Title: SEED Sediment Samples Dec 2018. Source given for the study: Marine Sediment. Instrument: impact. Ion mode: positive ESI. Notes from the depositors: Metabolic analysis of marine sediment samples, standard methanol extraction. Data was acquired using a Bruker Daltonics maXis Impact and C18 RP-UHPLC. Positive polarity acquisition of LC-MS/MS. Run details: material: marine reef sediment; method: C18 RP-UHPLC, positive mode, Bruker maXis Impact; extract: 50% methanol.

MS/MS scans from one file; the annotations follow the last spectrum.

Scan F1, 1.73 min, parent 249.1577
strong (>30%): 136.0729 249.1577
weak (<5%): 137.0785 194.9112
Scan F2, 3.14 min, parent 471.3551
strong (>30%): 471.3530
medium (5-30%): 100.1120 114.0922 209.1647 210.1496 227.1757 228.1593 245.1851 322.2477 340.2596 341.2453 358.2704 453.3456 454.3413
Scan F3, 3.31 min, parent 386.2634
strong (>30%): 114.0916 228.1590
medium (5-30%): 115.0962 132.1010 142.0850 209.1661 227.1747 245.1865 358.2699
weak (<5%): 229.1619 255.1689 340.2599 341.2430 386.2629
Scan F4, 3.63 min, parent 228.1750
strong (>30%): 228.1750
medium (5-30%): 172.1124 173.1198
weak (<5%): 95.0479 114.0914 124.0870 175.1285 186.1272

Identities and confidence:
F1 (249.1577): The ion is C12H22N2NaO2+.
Peak assignments: 136.0729 C6H11NNaO+; 249.1577 C12H22N2NaO2+ (precursor)
F2 (471.3551): C24H47N4O5+; most likely C24H46N4O5 as [M+H]+. No structure assigned. Class: Fatty Acyls.
Peak assignments: 100.1120 C6H14N+; 209.1647 C12H21N2O+; 227.1757 C12H23N2O2+; 228.1593 C12H22NO3+; 245.1851 C12H25N2O3+; 322.2477 C18H32N3O2+; 340.2596 C18H34N3O3+; 341.2453 C21H31N3O+•; 358.2704 C18H36N3O4+; 471.3530 C24H47N4O5+ (precursor)
F3 (386.2634): C19H36N3O5+; most likely C19H35N3O5 as [M+H]+. No structure assigned.
Ranked candidates for C19H35N3O5 [M+H]+: O=CNCCCCCC(=O)NCCCCCC(=O)NCCCCCC(=O)O (in silico), p=14%; COC(=O)CCCCNC(=O)CCCCCNC(=O)CCCCCNC=O (in silico), p=3%; other, p=83%
Peak assignments: 114.0916 C6H12NO+; 132.1010 C6H14NO2+; 227.1747 C12H23N2O2+; 228.1590 C12H22NO3+; 245.1865 C12H25N2O3+; 341.2430 C18H33N2O4+ loss of CH3NO; 358.2699 C18H36N3O4+ loss of CO; 386.2629 C19H36N3O5+ (precursor)
F4 (228.1750): The ion is C16H22N+.
Peak assignments: 172.1124 C12H14N+ loss of C4H8; 173.1198 C12H15N+•; 186.1272 C13H16N+ loss of C3H6; 228.1750 C16H22N+ (precursor)
